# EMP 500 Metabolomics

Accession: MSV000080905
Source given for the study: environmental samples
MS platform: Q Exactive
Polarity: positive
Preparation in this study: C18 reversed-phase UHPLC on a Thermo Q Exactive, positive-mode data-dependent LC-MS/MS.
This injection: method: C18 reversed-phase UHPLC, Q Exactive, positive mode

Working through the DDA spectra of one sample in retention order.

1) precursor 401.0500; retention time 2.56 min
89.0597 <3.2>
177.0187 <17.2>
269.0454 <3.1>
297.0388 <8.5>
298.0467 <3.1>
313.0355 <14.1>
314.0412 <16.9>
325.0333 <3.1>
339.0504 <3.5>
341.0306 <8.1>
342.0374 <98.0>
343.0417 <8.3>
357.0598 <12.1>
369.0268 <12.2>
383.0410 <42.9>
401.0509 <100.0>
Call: Likely formula C19H12O10 ([M+H]+, ion C19H13O10+).
Peak assignments: 177.0187 C9H5O4+; 297.0388 C16H9O6+; 313.0355 C16H9O7+ (loss of C3H4O3); 314.0412 C16H10O7+•; 341.0306 C17H9O8+ (loss of C2H4O2); 342.0374 C17H10O8+•; 357.0598 C18H13O8+ (loss of CO2); 383.0410 C19H11O9+ (loss of H2O); 401.0509 C19H13O10+ (precursor)
Structure candidates for C19H12O10 [M+H]+, most likely first: 21% Kynapcin-28, COC(=O)c1oc2cc(O)c(O)cc2c1-c1c(C(=O)O)oc2cc(O)c(O)cc12; 79% none of these

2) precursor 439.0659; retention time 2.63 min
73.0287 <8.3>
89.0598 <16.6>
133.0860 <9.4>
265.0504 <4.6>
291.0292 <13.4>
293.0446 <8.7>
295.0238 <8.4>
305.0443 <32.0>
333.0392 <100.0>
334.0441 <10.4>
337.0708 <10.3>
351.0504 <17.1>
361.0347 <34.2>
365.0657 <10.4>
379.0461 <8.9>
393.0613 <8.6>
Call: Likely formula C22H14O10 ([M+H]+, ion C22H15O10+).
Peak assignments: 73.0287 C3H5O2+; 265.0504 C16H9O4+; 293.0446 C17H9O5+; 337.0708 C19H13O6+; 351.0504 C19H11O7+ (loss of C3H4O3); 365.0657 C20H13O7+ (loss of C2H2O3); 379.0461 C20H11O8+ (loss of C2H4O2); 393.0613 C21H13O8+ (loss of CH2O2)

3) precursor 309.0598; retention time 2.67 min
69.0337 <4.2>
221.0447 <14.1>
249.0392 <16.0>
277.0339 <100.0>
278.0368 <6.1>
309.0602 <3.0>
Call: Likely formula C14H12O8 ([M+H]+, ion C14H13O8+).
Peak assignments: 69.0337 C4H5O+; 221.0447 C11H9O5+ (loss of C3H4O3); 249.0392 C12H9O6+ (loss of C2H4O2); 277.0339 C13H9O7+ (loss of CH4O); 309.0602 C14H13O8+ (precursor)

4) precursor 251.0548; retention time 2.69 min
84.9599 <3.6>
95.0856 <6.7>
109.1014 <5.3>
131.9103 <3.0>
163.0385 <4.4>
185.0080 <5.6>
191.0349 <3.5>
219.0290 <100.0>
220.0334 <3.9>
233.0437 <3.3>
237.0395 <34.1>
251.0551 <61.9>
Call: Likely formula C12H10O6 ([M+H]+, ion C12H11O6+).
Peak assignments: 163.0385 C9H7O3+ (loss of C3H4O3); 185.0080 C7H5O6+ (loss of C5H6); 219.0290 C11H7O5+ (loss of CH4O); 237.0395 C11H9O6+ (loss of CH2); 251.0551 C12H11O6+ (precursor)

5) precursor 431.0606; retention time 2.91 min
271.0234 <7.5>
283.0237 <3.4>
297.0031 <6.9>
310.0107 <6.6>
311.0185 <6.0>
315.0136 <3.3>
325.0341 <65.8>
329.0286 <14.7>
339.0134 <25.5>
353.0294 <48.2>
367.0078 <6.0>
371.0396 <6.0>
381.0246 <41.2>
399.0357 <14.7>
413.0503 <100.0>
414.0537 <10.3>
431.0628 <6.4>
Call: The ion is C20H15O11+.
Peak assignments: 325.0341 C17H9O7+; 329.0286 C16H9O8+; 371.0396 C18H11O9+ (loss of C2H4O2); 399.0357 C19H11O10+ (loss of CH4O); 413.0503 C20H13O10+ (loss of H2O); 431.0628 C20H15O11+ (precursor)

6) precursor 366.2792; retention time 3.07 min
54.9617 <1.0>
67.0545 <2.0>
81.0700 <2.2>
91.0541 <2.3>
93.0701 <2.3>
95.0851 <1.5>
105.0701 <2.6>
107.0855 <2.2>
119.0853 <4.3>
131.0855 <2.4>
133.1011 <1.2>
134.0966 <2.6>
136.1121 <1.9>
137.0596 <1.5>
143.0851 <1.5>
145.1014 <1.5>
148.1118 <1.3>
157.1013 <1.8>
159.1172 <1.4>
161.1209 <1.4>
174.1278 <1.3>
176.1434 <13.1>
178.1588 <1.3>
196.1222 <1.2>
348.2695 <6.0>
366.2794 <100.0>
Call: Best ion formula, uncertain: C25H36NO+.
Peak assignments: 67.0545 C5H7+; 81.0700 C6H9+; 91.0541 C7H7+; 93.0701 C7H9+; 95.0851 C7H11+; 105.0701 C8H9+; 107.0855 C8H11+; 119.0853 C9H11+; 131.0855 C10H11+; 133.1011 C10H13+; 134.0966 C9H12N+; 136.1121 C9H14N+; 143.0851 C11H11+; 145.1014 C11H13+; 148.1118 C10H14N+; 157.1013 C12H13+; 159.1172 C12H15+; 161.1209 C11H15N+•; 174.1278 C12H16N+; 176.1434 C12H18N+; 178.1588 C12H20N+; 348.2695 C25H34N+ (loss of H2O); 366.2794 C25H36NO+ (precursor)

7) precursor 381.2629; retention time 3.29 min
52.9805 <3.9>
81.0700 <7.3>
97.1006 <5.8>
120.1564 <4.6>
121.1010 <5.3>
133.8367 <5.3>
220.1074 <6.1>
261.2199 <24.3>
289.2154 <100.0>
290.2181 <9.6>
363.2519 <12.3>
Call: Best ion formula, uncertain: C22H37O5+.
Peak assignments: 81.0700 C6H9+; 97.1006 C7H13+; 121.1010 C9H13+; 261.2199 C18H29O+; 289.2154 C19H29O2+ (loss of C3H8O3); 363.2519 C22H35O4+ (loss of H2O)

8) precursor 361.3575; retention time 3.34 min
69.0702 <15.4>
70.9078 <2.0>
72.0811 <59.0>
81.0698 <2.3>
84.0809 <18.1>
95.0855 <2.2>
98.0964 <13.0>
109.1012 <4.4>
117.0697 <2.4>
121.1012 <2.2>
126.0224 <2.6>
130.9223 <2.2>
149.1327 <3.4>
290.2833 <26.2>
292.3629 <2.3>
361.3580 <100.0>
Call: The ion is C24H45N2+.
Peak assignments: 69.0702 C5H9+; 72.0811 C4H10N+; 84.0809 C5H10N+; 98.0964 C6H12N+; 109.1012 C8H13+; 117.0697 C9H9+; 149.1327 C11H17+; 290.2833 C20H36N+ (loss of C4H9N); 361.3580 C24H45N2+ (precursor)
